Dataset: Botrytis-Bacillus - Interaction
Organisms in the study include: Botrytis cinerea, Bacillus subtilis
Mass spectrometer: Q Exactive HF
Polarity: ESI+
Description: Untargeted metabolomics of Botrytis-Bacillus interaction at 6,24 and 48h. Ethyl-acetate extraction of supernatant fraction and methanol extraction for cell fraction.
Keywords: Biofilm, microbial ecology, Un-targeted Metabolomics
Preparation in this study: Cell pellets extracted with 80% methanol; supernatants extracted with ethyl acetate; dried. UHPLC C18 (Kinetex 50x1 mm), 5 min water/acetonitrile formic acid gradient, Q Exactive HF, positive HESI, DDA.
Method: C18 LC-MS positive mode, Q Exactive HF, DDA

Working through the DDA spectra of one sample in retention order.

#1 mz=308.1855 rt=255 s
(57.0705, 23.1) "C4H9+ from *CCCC", (119.0492, 6.4) "C8H7O+ loss of C9H19NO3", (123.0442, 9.7) "C7H7O2+ loss of C10H19NO2", (136.0756, 100.0) "C8H10NO+ tyrosine immonium", (147.0441, 7.1) "C9H7O2+ loss of C8H19NO2", (165.0545, 51.9) "C9H9O3+ from *C(Cc1ccc(O)cc1)C(=O)O", (182.0812, 43.9) "C9H12NO3+ from *NC(Cc1ccc(O)cc1)C(=O)O"
Interpretation: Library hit: Tyr-C8:0; C17H25NO4; [M+H]+; CCCCCCCC(=O)NC(Cc1ccc(O)cc1)C(=O)O.

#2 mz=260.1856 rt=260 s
(57.0706, 12.3) "C4H9+ from *CCCC", (60.0450, 45.5) "C2H6NO+", (71.0861, 18.2) "C5H11+ from *CCCCC", (81.0704, 7.3) "C6H9+ loss of C7H17NO4", (85.1017, 10.0) "C6H13+ from *CCCCCC", (88.0398, 16.1) "C3H6NO2+ loss of C10H20O2", (95.0860, 8.1) "C7H11+ loss of C6H15NO4", (106.0501, 100.0) "C3H8NO3+ loss of C10H18O", (155.1430, 6.6) "C10H19O+ from *C(=O)CCCCCCCCC"
Interpretation: Putatively Ser-C10:0 (C13H25NO4, [M+H]+): C(CCCCCC)CCC(=O)NC(CO)C(=O)O

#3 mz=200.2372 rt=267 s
(55.9351, 2.4), (57.0706, 20.4) "C4H9+ loss of C9H21N", (71.0862, 11.5) "C5H11+ loss of C8H19N", (74.0970, 10.2) "C4H12N+ loss of C9H18", (75.1005, 5.9), (82.0177, 2.4), (85.1018, 5.9) "C6H13+ loss of C7H17N", (101.0799, 3.0), (128.9508, 3.9), (146.9617, 5.9), (158.9603, 2.9), (159.9687, 4.2), (194.9439, 6.1), (200.2372, 100.0) "C13H30N+ (precursor)"
Interpretation: Ion formula C13H30N+; adduct and structure open. Class: Organonitrogen compounds.

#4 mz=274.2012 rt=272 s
(56.0501, 16.8) "C3H6N+", (57.0704, 6.6) "C4H9+", (71.0861, 15.8) "C5H11+", (74.0606, 47.5) "C3H8NO+", (81.0702, 6.3) "C6H9+ loss of C8H19NO4", (85.1016, 6.3) "C6H13+ loss of C8H15NO4", (95.0856, 5.5) "C7H11+ loss of C7H17NO4", (102.0552, 40.9) "C4H8NO2+ loss of C10H20O2", (120.0657, 100.0) "C4H10NO3+ loss of C10H18O", (155.1431, 4.8) "C10H19O+ loss of C4H9NO3", (224.2769, 5.3)
Interpretation: Ion C14H28NO4+, likely [M+H]+ of C14H27NO4; structure open. Class: Carboxylic acids and derivatives.
Candidates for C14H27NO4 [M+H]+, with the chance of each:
  Thr-C10:0, CCCCCCCCCC(=O)NC(C(=O)O)C(C)O (in silico): 0.11
  not listed: 0.89

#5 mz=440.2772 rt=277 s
(60.0814, 9.0) "C3H10N+", (70.0658, 6.1) "C4H8N+", (86.0970, 27.4) "C5H12N+", (104.1073, 90.8) "C5H14NO+", (125.0001, 8.4) "C2H6O4P+", (184.0734, 100.0) "C5H15NO4P+", (224.2689, 6.9), (422.2654, 5.8)
Interpretation: lysophosphatidylcholine; LPC 12:0; C20H42NO7P; [M+H]+.

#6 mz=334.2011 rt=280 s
(67.0548, 6.3) "C5H7+", (91.0548, 5.0) "C7H7+", (93.0705, 6.5) "C7H9+", (119.0492, 6.9) "C8H7O+", (123.0440, 13.9) "C7H7O2+", (136.0758, 100.0) "C8H10NO+ loss of C11H18O3", (147.0440, 8.7) "C9H7O2+ loss of C10H21NO2", (165.0546, 61.1) "C9H9O3+ loss of C10H19NO", (182.0811, 40.0) "C9H12NO3+ loss of C10H16O", (217.7832, 52.6), (291.0664, 5.9), (303.3456, 6.2)
Interpretation: Ion C19H28NO4+, likely [M+H]+ of C19H27NO4; structure open. Class: Carboxylic acids and derivatives.

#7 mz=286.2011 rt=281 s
(55.0551, 7.1) "C4H7+", (59.0287, 4.2), (60.0450, 48.0) "C2H6NO+", (69.0702, 6.2) "C5H9+", (81.0704, 5.7) "C6H9+", (83.0860, 10.3) "C6H11+", (88.0398, 12.4) "C3H6NO2+ loss of C12H22O2", (93.0703, 5.2) "C7H9+ loss of C8H19NO4", (95.0864, 5.6) "C7H11+ loss of C8H17NO4", (106.0501, 100.0) "C3H8NO3+ loss of C12H20O", (107.0863, 4.3) "C8H11+ loss of C7H17NO4", (114.1118, 4.2), (121.1014, 8.9) "C9H13+ loss of C6H15NO4"
Interpretation: Ion formula C15H28NO4+; adduct and structure open. Class: Carboxylic acids and derivatives.

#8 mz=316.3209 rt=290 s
(55.0726, 0.9), (57.0706, 5.0) "C4H9+", (70.0658, 6.4), (71.0860, 2.8) "C5H11+", (85.1015, 1.6) "C6H13+", (88.0761, 15.3), (102.0914, 2.6), (106.0865, 12.1), (125.0113, 0.8), (220.0526, 3.5), (220.0838, 1.1), (298.3108, 7.4) "C19H40NO+ loss of H2O", (316.3207, 100.0) "C19H42NO2+ (precursor)"
Interpretation: Ion formula C19H42NO2+; adduct and structure open.

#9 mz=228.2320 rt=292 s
(57.0705, 13.1) "C4H9+ loss of C10H21NO", (71.0861, 7.9) "C5H11+ loss of C9H19NO", (85.1013, 4.0) "C6H13+ loss of C8H17NO", (116.1067, 3.3) "C6H14NO+ loss of C8H16", (182.0974, 7.9), (224.2614, 6.2), (224.2836, 5.5), (228.2318, 100.0) "C14H30NO+ (precursor)"
Interpretation: Ion C14H30NO+, likely [M+H]+ of C14H29NO; structure open.
Candidates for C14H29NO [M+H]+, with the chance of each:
  Tetradecanamide, CCCCCCCCCCCCCC(N)=O: 0.46
  N-dodecylacetamide, CCCCCCCCCCCCNC(C)=O: 0.04
  not listed: 0.50

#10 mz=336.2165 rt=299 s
(57.0705, 5.8) "C4H9+ from *CCCC", (71.0861, 8.7) "C5H11+ from *CCCCC", (85.1018, 4.4) "C6H13+ from *CCCCCC", (119.0494, 8.1) "C8H7O+", (123.0442, 11.1) "C7H7O2+", (136.0757, 100.0) "C8H10NO+ tyrosine immonium", (147.0441, 7.1) "C9H7O2+ loss of C10H23NO2", (165.0546, 56.8) "C9H9O3+ from *C(Cc1ccc(O)cc1)C(=O)O", (182.0812, 50.3) "C9H12NO3+ from *NC(Cc1ccc(O)cc1)C(=O)O"
Interpretation: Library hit: C10:0 N-Acyl Tyrosine; C19H29NO4; [M+H]+; CCCCCCCCCC(=O)NC(Cc1ccc(O)cc1)C(=O)O.

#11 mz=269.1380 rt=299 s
(57.0704, 5.5) "C4H9+", (71.0860, 8.0) "C5H11+ loss of C9H10O5", (107.0858, 99.4) "C8H11+ loss of C6H10O5", (117.0696, 11.5) "C9H9+ loss of C5H12O5", (135.0805, 100.0) "C9H11O+ loss of C5H10O4", (145.0650, 5.1) "C10H9O+ loss of C4H12O4", (153.0909, 4.6) "C9H13O2+ loss of C5H8O3", (163.0753, 56.0) "C10H11O2+ loss of C4H10O3", (167.1065, 7.5) "C10H15O2+ loss of C4H6O3", (181.1225, 19.9) "C11H17O2+ loss of C3H4O3", (191.1064, 5.0) "C12H15O2+ loss of C2H6O3"
Interpretation: Ion formula C14H21O5+; adduct and structure open.

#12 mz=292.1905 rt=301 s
(57.0706, 18.2) "C4H9+ from *CCCC", (120.0810, 100.0) "C8H10N+ phenylalanine immonium", (166.0862, 47.3) "C9H12NO2+ from *NC(Cc1ccccc1)C(=O)O"
Interpretation: Putatively Phe-C8:0 (C17H25NO3, [M+H]+): C(c1ccccc1)C(NC(=O)CCCCCCC)C(=O)O

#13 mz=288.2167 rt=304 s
(57.0706, 18.4) "C4H9+", (60.0451, 48.2) "C2H6NO+", (71.0862, 11.0) "C5H11+", (85.1017, 6.5) "C6H13+", (88.0398, 15.4) "C3H6NO2+", (88.0762, 14.4), (95.0859, 8.9) "C7H11+ loss of C8H19NO4", (106.0502, 100.0) "C3H8NO3+ loss of C12H22O", (106.0865, 20.8), (109.1015, 5.0) "C8H13+ loss of C7H17NO4", (227.2000, 4.8)
Interpretation: [M+H]+ of C15H29NO4; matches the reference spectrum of CCCCCCCCCCCC(=O)NC(CO)C(=O)O. Chain isomers are possible.

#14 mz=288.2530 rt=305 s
(57.0706, 16.1) "C4H9+", (60.0451, 31.2), (70.0657, 13.9) "C4H8N+", (71.0861, 9.3) "C5H11+", (85.1016, 6.6) "C6H13+", (88.0398, 10.4), (88.0762, 69.4) "C4H10NO+", (95.0860, 8.1) "C7H11+ loss of C9H23NO3", (106.0502, 68.7), (106.0865, 100.0) "C4H12NO2+ loss of C12H22O", (109.1015, 4.2) "C8H13+ loss of C8H21NO3", (227.2004, 23.0) "C14H27O2+ loss of C2H7NO", (288.2530, 4.5) "C16H34NO3+ (precursor)"
Interpretation: Tentative: Lauryl diethanolamide (C16H33NO3, [M+H]+), CCCCCCCCCCCC(=O)N(CCO)CCO, or a close isomer. The spectrum does not place double bonds or branches.

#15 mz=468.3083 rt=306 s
(60.0815, 8.4) "C3H10N+", (86.0969, 21.6) "C5H12N+", (104.1073, 70.9) "C5H14NO+", (124.9998, 8.7) "C2H6O4P+", (184.0733, 100.0) "C5H15NO4P+", (223.1765, 5.2), (223.1995, 5.1)
Interpretation: Level 3: LPC 14:0 | C22H46NO7P | [M+H]+.

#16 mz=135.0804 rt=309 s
(79.0549, 6.0) "C6H7+ loss of C3H4O", (91.0547, 18.5) "C7H7+ loss of C2H4O", (105.0702, 14.6) "C8H9+ loss of CH2O", (107.0858, 100.0) "C8H11+ loss of CO", (109.0651, 10.5) "C7H9O+ loss of C2H2", (119.0603, 5.8), (135.0804, 6.7) "C9H11O+ (precursor)"
Interpretation: Ion formula C9H11O+; adduct and structure open.

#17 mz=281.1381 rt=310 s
(55.0548, 5.8) "C4H7+", (57.0342, 21.4) "C3H5O+", (61.0290, 19.0) "C2H5O2+", (69.0341, 57.6) "C4H5O+", (73.0476, 14.0), (81.0339, 6.9) "C5H5O+", (83.0495, 17.6) "C5H7O+ loss of C10H14O4", (85.0288, 16.9) "C4H5O2+ loss of C11H16O3", (87.0444, 4.7) "C4H7O2+ loss of C11H14O3", (91.0391, 9.6) "C3H7O3+ loss of C12H14O2", (91.0580, 21.1), (107.0857, 75.0) "C8H11+ loss of C7H10O5", (111.0440, 13.1) "C6H7O2+ loss of C9H14O3", (119.0854, 5.6) "C9H11+ loss of C6H10O5", (129.0547, 10.1) "C6H9O3+ loss of C9H12O2", (135.0804, 100.0) "C9H11O+ loss of C6H10O4", (147.0649, 6.7) "C6H11O4+ loss of C9H10O", (225.0421, 4.6), (265.0187, 4.4), (266.9992, 49.6)
Interpretation: Ion formula C15H21O5+; adduct and structure open.
Candidates, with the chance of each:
  Cc1ccc(C2OC(CO)C(O)C(C(O)CO)O2)cc1C as [M+H-H2O]+: 0.08
  Cc1ccc(C2OCC3OCC(O)C(O)C3O2)cc1C as [M+H]+ (in silico): 0.04
  not listed: 0.88

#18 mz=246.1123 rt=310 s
(144.0443, 9.1) "C9H6NO+ loss of C5H10O2", (172.0391, 49.3) "C10H6NO2+ loss of C4H10O", (190.0497, 100.0) "C10H8NO3+ loss of C4H8", (224.0334, 5.0), (246.1120, 13.6) "C14H16NO3+ (precursor)"
Interpretation: Ion formula C14H16NO3+; adduct and structure open.
